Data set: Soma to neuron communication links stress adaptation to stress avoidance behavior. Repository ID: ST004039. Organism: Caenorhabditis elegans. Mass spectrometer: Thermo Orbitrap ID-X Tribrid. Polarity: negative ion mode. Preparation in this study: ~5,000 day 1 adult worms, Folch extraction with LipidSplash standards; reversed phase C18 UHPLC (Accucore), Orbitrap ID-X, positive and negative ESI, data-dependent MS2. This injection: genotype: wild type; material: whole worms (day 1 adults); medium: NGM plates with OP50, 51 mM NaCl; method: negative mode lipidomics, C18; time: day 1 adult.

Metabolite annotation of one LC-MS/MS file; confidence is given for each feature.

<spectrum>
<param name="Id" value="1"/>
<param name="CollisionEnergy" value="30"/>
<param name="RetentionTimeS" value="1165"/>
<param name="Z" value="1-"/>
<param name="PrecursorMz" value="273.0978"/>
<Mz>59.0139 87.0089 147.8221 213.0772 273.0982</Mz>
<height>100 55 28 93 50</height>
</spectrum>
Composition C12H17O7-; not identified further.
Peak formulas, by exact mass: 59.0139 C2H3O2-; 87.0089 C3H3O3-; 213.0772 C10H13O5-; 273.0982 precursor

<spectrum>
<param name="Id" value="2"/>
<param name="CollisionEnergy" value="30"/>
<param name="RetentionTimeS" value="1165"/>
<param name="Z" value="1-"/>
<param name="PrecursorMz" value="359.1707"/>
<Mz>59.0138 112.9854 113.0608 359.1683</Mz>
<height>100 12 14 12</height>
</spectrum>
Composition C17H27O8-; not identified further.
Peak formulas, by exact mass: 59.0138 C2H3O2-; 113.0608 C6H9O2-; 359.1683 precursor

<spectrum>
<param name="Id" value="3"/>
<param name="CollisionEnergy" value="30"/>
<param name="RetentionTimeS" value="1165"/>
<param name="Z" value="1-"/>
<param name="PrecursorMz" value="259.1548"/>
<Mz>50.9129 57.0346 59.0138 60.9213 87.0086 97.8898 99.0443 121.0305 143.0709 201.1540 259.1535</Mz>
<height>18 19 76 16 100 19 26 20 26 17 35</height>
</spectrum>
Composition C13H23O5-; not identified further.
Peak formulas, by exact mass: 57.0346 C3H5O-; 59.0138 C2H3O2-; 87.0086 C3H3O3-; 99.0443 C5H7O2-; 143.0709 C7H11O3-; 259.1535 precursor

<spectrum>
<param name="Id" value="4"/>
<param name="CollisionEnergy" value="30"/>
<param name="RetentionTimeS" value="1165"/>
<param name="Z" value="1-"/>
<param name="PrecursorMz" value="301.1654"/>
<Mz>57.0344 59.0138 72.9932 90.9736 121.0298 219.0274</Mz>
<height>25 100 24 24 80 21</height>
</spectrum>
Composition C15H25O6-; not identified further.
Peak formulas, by exact mass: 57.0344 C3H5O-; 59.0138 C2H3O2-; 72.9932 C2HO3-; 121.0298 C7H5O2-

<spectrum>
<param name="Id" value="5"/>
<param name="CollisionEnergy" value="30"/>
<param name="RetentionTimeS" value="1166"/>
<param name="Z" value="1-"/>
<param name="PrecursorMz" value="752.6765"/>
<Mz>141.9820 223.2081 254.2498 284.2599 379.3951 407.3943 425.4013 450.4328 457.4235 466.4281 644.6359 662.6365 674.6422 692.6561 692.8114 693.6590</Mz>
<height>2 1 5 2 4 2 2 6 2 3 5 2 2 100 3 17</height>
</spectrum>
C46H90NO6-; most likely C44H87NO4 as [M+CH3COO]-. No structure assigned. Likely class: Sphingolipids.
Peak formulas, by exact mass: 254.2498 C16H32NO-; 450.4328 C29H56NO2-; 644.6359 C43H82NO2-; 692.6561 C44H86NO4-

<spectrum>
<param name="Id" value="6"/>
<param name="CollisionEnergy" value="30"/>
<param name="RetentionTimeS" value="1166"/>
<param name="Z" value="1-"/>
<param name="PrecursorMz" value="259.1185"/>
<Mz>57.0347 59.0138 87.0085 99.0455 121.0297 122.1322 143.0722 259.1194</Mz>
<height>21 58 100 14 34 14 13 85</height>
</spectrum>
Composition C12H19O6-; not identified further.
Peak formulas, by exact mass: 57.0347 C3H5O-; 59.0138 C2H3O2-; 87.0085 C3H3O3-; 99.0455 C5H7O2-; 121.0297 C7H5O2-; 143.0722 C7H11O3-; 259.1194 precursor

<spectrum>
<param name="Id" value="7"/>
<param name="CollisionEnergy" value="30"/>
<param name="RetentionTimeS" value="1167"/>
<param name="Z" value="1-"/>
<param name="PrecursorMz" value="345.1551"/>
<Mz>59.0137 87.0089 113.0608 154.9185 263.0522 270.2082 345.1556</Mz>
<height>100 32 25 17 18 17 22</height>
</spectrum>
Composition C16H25O8-; not identified further.
Peak formulas, by exact mass: 59.0137 C2H3O2-; 87.0089 C3H3O3-; 113.0608 C6H9O2-; 345.1556 precursor

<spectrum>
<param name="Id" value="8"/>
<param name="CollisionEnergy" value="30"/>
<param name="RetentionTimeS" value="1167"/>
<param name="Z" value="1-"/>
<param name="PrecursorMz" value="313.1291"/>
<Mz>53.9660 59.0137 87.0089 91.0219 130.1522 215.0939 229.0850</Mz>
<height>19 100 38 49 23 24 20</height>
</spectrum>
Composition C15H21O7-; not identified further. This ion alone may not settle the call.
Peak formulas, by exact mass: 59.0137 C2H3O2-; 87.0089 C3H3O3-

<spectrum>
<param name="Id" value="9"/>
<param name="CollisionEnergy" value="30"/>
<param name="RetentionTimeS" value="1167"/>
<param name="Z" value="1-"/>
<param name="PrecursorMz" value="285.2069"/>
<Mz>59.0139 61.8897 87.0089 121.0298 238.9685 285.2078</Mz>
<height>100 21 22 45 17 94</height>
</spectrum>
Composition C16H29O4-; not identified further.
Peak formulas, by exact mass: 59.0139 C2H3O2-; 87.0089 C3H3O3-; 121.0298 C7H5O2-; 285.2078 precursor

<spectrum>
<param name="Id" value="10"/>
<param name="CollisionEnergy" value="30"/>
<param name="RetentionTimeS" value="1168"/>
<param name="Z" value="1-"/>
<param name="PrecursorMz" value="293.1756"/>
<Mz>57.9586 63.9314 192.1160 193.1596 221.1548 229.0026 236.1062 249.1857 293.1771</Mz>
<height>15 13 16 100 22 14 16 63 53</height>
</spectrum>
Composition C17H25O4-; not identified further.
Peak formulas, by exact mass: 192.1160 C12H16O2-•; 193.1596 C13H21O-; 221.1548 C14H21O2-; 236.1062 C13H16O4-•; 249.1857 C16H25O2-; 293.1771 precursor

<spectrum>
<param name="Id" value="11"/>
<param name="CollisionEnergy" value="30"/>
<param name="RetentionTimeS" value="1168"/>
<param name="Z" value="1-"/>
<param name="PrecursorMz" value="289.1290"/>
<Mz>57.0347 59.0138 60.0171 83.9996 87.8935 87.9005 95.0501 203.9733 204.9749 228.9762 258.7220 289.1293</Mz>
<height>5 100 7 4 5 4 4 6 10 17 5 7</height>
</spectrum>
Composition C13H21O7-; not identified further. This ion alone may not settle the call.
Peak formulas, by exact mass: 57.0347 C3H5O-; 59.0138 C2H3O2-; 289.1293 precursor

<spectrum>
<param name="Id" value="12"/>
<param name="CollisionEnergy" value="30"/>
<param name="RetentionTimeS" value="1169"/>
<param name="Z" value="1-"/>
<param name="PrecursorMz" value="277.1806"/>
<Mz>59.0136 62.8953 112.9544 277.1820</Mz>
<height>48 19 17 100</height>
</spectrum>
Composition C17H25O3-; not identified further.
Peak formulas, by exact mass: 59.0136 C2H3O2-; 277.1820 precursor

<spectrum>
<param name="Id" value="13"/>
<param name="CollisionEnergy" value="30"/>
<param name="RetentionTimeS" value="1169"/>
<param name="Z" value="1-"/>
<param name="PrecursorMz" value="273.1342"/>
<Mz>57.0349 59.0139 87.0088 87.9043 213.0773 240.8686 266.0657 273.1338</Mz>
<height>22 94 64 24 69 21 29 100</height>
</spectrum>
Composition C13H21O6-; not identified further.
Peak formulas, by exact mass: 57.0349 C3H5O-; 59.0139 C2H3O2-; 87.0088 C3H3O3-; 213.0773 C10H13O5-; 273.1338 precursor

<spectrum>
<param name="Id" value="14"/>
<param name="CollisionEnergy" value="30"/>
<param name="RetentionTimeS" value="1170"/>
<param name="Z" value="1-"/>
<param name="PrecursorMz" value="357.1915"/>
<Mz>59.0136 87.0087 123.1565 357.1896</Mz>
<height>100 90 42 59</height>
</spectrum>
Composition C18H29O7-; not identified further.
Peak formulas, by exact mass: 59.0136 C2H3O2-; 87.0087 C3H3O3-; 357.1896 precursor

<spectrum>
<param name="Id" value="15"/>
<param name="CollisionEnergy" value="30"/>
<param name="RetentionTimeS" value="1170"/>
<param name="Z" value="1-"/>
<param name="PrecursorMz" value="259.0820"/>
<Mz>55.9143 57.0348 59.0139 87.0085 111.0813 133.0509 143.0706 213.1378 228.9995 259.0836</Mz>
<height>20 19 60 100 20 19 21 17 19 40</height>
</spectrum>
Composition C11H15O7-; not identified further.
Peak formulas, by exact mass: 57.0348 C3H5O-; 59.0139 C2H3O2-; 87.0085 C3H3O3-; 111.0813 C7H11O-; 133.0509 C5H9O4-; 143.0706 C7H11O3-; 259.0836 precursor

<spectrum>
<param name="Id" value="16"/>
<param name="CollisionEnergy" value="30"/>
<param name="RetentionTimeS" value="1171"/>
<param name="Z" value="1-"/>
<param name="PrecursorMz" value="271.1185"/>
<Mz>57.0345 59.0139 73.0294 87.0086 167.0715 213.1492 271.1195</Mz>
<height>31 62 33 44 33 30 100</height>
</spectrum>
Ion formula probably C13H19O6-.
Peak formulas, by exact mass: 57.0345 C3H5O-; 59.0139 C2H3O2-; 73.0294 C3H5O2-; 87.0086 C3H3O3-; 167.0715 C9H11O3-; 271.1195 precursor

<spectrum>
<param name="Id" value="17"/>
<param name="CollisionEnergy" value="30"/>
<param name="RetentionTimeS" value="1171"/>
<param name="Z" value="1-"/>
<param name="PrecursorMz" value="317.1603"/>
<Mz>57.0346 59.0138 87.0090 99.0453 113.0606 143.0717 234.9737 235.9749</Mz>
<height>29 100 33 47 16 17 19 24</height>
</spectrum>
Composition C15H25O7-; not identified further.
Peak formulas, by exact mass: 57.0346 C3H5O-; 59.0138 C2H3O2-; 87.0090 C3H3O3-; 99.0453 C5H7O2-; 113.0606 C6H9O2-; 143.0717 C7H11O3-

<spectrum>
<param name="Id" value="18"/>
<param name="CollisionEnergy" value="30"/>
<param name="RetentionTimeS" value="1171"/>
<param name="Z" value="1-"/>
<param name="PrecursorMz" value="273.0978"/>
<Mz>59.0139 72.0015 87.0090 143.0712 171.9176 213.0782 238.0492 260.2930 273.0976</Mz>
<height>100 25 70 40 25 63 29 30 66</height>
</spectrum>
Composition C12H17O7-; not identified further.
Peak formulas, by exact mass: 59.0139 C2H3O2-; 87.0090 C3H3O3-; 143.0712 C7H11O3-; 273.0976 precursor
